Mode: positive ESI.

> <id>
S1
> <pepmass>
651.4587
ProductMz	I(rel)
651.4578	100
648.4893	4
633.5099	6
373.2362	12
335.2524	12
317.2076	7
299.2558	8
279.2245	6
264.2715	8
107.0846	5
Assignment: Unassigned. Retention time: 11.9 min.

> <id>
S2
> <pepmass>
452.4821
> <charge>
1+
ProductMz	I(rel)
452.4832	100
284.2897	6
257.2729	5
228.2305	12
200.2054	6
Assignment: Composition C30H62NO+; not identified further. (p = 0.95). Retention time: 13.1 min.
Fragment ions: 228.2305 C14H30NO+; 452.4832 precursor
Candidates for C30H61NO [M+H]+, with the chance of each: 30% N-hexadecyltetradecanamide, CCCCCCCCCCCCCCCCNC(=O)CCCCCCCCCCCCC; 12% 2-decyl-3-methylnonadecanamide, CCCCCCCCCCCCCCCCC(C)C(CCCCCCCCCC)C(N)=O; 8% N-octadecyldodecanamide, CCCCCCCCCCCCCCCCCCNC(=O)CCCCCCCCCCC; 7% N-dodecyloctadecanamide, CCCCCCCCCCCCCCCCCC(=O)NCCCCCCCCCCCC; 43% not listed

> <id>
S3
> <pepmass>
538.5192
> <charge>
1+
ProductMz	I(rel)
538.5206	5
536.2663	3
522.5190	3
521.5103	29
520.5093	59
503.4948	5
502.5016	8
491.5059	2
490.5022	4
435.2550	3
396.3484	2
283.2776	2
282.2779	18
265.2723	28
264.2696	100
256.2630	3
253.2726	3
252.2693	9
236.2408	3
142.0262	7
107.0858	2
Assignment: Level 3: Cer 18:1;O2/16:0 | C34H67NO3 | [M+H]+. Retention time: 10.1 min.
Fragment ions: 252.2693 C17H34N+; 264.2696 C18H34N+; 282.2779 C18H36NO+; 502.5016 C34H64NO+ loss of 2 H2O; 520.5093 C34H66NO2+ loss of H2O; 538.5206 precursor

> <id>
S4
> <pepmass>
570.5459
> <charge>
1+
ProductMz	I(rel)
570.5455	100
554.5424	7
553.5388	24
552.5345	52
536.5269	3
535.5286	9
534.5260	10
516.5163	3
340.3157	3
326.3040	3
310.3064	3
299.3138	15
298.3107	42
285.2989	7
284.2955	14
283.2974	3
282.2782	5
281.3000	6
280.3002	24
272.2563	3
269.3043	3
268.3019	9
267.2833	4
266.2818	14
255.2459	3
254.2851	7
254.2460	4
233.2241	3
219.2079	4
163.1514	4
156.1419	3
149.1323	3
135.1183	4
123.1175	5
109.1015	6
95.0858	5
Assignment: Likely formula C35H71NO4 ([M+H]+, ion C35H72NO4+). (p = 0.96). Retention time: 13.3 min.
Fragment ions: 95.0858 C7H11+; 109.1015 C8H13+; 123.1175 C9H15+; 149.1323 C11H17+; 254.2460 C16H32NO+; 254.2851 C17H36N+; 268.3019 C18H38N+; 272.2563 C16H34NO2+; 280.3002 C19H38N+; 282.2782 C18H36NO+; 283.2974 C19H39O+; 284.2955 C18H38NO+; 298.3107 C19H40NO+; 326.3040 C20H40NO2+; 516.5163 C35H66NO+ loss of 3 H2O; 534.5260 C35H68NO2+ loss of 2 H2O; 552.5345 C35H70NO3+ loss of H2O; 570.5455 precursor

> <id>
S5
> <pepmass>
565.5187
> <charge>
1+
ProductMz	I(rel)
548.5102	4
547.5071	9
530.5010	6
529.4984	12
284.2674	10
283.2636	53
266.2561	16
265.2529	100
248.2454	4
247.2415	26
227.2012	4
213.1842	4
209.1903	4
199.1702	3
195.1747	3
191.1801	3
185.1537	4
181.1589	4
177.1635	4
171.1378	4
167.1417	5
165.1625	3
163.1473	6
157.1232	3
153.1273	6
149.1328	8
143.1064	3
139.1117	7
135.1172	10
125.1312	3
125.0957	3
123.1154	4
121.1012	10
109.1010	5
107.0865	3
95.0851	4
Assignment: Composition C36H69O4+; not identified further. (p = 1.00). Retention time: 10.1 min.
Fragment ions: 95.0851 C7H11+; 109.1010 C8H13+; 121.1012 C9H13+; 135.1172 C10H15+; 139.1117 C9H15O+; 149.1328 C11H17+; 153.1273 C10H17O+; 163.1473 C12H19+; 167.1417 C11H19O+; 171.1378 C10H19O2+; 209.1903 C14H25O+; 247.2415 C18H31+; 265.2529 C18H33O+; 283.2636 C18H35O2+; 529.4984 C36H65O2+ loss of 2 H2O; 547.5071 C36H67O3+ loss of H2O

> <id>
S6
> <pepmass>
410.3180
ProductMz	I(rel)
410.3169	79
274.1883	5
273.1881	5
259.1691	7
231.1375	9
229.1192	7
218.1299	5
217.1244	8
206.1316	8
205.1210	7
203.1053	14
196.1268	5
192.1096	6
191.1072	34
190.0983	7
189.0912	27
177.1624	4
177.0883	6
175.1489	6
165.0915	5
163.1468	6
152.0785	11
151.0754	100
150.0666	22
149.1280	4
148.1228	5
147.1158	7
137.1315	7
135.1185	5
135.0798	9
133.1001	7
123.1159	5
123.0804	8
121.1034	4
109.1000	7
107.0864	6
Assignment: Unassigned. Retention time: 11.3 min.

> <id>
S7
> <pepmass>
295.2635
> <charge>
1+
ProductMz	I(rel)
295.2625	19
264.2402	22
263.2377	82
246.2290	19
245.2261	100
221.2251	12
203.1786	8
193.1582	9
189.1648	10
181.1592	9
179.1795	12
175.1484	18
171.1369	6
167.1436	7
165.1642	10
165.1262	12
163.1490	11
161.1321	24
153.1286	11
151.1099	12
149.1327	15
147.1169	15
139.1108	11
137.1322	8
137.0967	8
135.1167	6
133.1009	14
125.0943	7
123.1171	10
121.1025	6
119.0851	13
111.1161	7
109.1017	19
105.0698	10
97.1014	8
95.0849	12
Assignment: Composition C19H35O2+; not identified further. Class: Fatty Acyls. (p = 1.00). Retention time: 10.9 min.
Fragment ions: 95.0849 C7H11+; 97.1014 C7H13+; 105.0698 C8H9+; 109.1017 C8H13+; 111.1161 C8H15+; 119.0851 C9H11+; 123.1171 C9H15+; 133.1009 C10H13+; 135.1167 C10H15+; 137.0967 C9H13O+; 137.1322 C10H17+; 139.1108 C9H15O+; 147.1169 C11H15+; 149.1327 C11H17+; 153.1286 C10H17O+; 161.1321 C12H17+; 163.1490 C12H19+; 165.1262 C11H17O+; 165.1642 C12H21+; 167.1436 C11H19O+; 171.1369 C10H19O2+; 179.1795 C13H23+; 181.1592 C12H21O+; 193.1582 C13H21O+; 221.2251 C16H29+ loss of C3H6O2; 245.2261 C18H29+ loss of CH6O2; 263.2377 C18H31O+ loss of CH4O; 295.2625 precursor

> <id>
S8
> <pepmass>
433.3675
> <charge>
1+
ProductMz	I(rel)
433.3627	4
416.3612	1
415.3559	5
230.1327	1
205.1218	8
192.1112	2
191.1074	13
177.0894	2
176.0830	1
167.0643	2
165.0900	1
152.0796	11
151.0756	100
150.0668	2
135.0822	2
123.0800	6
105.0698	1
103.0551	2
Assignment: Composition C28H49O3+; not identified further. (p = 1.00). Retention time: 10.5 min.
Fragment ions: 123.0800 C8H11O+; 151.0756 C9H11O2+; 191.1074 C12H15O2+; 205.1218 C13H17O2+; 415.3559 C28H47O2+ loss of H2O; 433.3627 precursor

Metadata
Organism: Homo sapiens
Mass spectrometer: maXis
Study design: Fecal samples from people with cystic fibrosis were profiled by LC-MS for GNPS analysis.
Clinical group: cystic fibrosis
Material: feces
Title: CF Fecal study
Repository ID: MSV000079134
